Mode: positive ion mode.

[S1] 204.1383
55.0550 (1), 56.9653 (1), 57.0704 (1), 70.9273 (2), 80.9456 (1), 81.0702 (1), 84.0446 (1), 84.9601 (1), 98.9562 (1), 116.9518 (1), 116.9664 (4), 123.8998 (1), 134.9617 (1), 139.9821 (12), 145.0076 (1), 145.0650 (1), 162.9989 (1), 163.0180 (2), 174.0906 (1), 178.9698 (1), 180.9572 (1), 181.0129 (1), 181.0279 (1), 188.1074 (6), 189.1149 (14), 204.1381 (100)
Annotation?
Ion formula C13H18NO+; adduct and structure open. tR 215 s.
Peak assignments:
  204.1381: C13H18NO+ precursor
  189.1149: C12H15NO+•
  188.1074: C12H14NO+ loss of CH4
  145.0650: C10H9O+ loss of C3H9N
  84.0446: C4H6NO+ loss of C9H12
  81.0702: C6H9+ loss of C7H9NO
  57.0704: C4H9+ loss of C9H9NO
  55.0550: C4H7+ loss of C9H11NO

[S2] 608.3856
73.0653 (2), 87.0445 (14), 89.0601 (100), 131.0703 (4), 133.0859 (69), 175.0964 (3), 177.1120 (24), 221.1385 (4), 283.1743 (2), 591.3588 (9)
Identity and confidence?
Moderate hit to HO-PEG13-OH, OCCOCCOCCOCCOCCOCCOCCOCCOCCOCCOCCOCCOCCO; C26H54O14 as [M+NH4]+. The formula is firmer than the structure. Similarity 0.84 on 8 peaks. tR 214 s.
Peak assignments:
  221.1385: C10H21O5+
  177.1120: C8H17O4+
  133.0859: C6H13O3+
  89.0601: C4H9O2+
  87.0445: C4H7O2+
  73.0653: C4H9O+

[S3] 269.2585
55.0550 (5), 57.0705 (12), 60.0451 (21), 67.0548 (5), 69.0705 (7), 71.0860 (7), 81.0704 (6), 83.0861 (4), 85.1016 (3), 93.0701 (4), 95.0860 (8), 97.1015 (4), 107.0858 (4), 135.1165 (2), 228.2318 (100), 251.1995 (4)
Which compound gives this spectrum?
Ion formula C16H33N2O+; adduct and structure open. Another ion of the same compound would help confirm this. tR 219 s.
Peak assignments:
  228.2318: C14H30NO+ loss of C2H3N
  107.0858: C8H11+ loss of C8H22N2O
  97.1015: C7H13+ loss of C9H20N2O
  95.0860: C7H11+ loss of C9H22N2O
  83.0861: C6H11+ loss of C10H22N2O
  81.0704: C6H9+ loss of C10H24N2O
  71.0860: C5H11+ loss of C11H22N2O
  69.0705: C5H9+
  67.0548: C5H7+
  60.0451: C2H6NO+
  57.0705: C4H9+
  55.0550: C4H7+

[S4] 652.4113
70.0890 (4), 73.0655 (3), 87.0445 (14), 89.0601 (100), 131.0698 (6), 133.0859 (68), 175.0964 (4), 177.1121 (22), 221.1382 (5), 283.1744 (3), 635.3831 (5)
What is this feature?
Level 3: C28H58O15 | [M+NH4]+ | HO-PEG14-OH or isomer | OCCOCCOCCOCCOCCOCCOCCOCCOCCOCCOCCOCCOCCOCCO. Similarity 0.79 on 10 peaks. tR 218 s.
Peak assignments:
  221.1382: C10H21O5+
  177.1121: C8H17O4+
  175.0964: C8H15O4+
  133.0859: C6H13O3+
  131.0698: C6H11O3+
  89.0601: C4H9O2+
  87.0445: C4H7O2+
  73.0655: C4H9O+

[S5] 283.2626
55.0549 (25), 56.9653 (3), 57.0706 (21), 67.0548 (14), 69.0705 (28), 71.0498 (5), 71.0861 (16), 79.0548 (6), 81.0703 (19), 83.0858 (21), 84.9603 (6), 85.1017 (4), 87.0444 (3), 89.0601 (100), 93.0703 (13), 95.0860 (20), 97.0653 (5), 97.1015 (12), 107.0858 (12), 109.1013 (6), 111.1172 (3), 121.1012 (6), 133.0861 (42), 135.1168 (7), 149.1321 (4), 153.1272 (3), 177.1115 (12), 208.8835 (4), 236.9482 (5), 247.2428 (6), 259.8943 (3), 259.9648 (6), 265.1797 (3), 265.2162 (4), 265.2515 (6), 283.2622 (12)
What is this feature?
Ion formula C18H35O2+; adduct and structure open. tR 220 s.
Peak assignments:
  283.2622: C18H35O2+ precursor
  247.2428: C18H31+ loss of 2 H2O
  135.1168: C10H15+ loss of C8H20O2
  121.1012: C9H13+ loss of C9H22O2
  109.1013: C8H13+ loss of C10H22O2
  107.0858: C8H11+ loss of C10H24O2
  97.1015: C7H13+ loss of C11H22O2
  97.0653: C6H9O+ loss of C12H26O
  95.0860: C7H11+ loss of C11H24O2
  93.0703: C7H9+ loss of C11H26O2
  85.1017: C6H13+ loss of C12H22O2
  83.0858: C6H11+
  81.0703: C6H9+
  79.0548: C6H7+
  71.0861: C5H11+
  71.0498: C4H7O+
  69.0705: C5H9+
  67.0548: C5H7+
  57.0706: C4H9+
  55.0549: C4H7+

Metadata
Mass spectrometer: Q Exactive
Run type: blank
Method: polar C18, positive mode, Q Exactive
Project: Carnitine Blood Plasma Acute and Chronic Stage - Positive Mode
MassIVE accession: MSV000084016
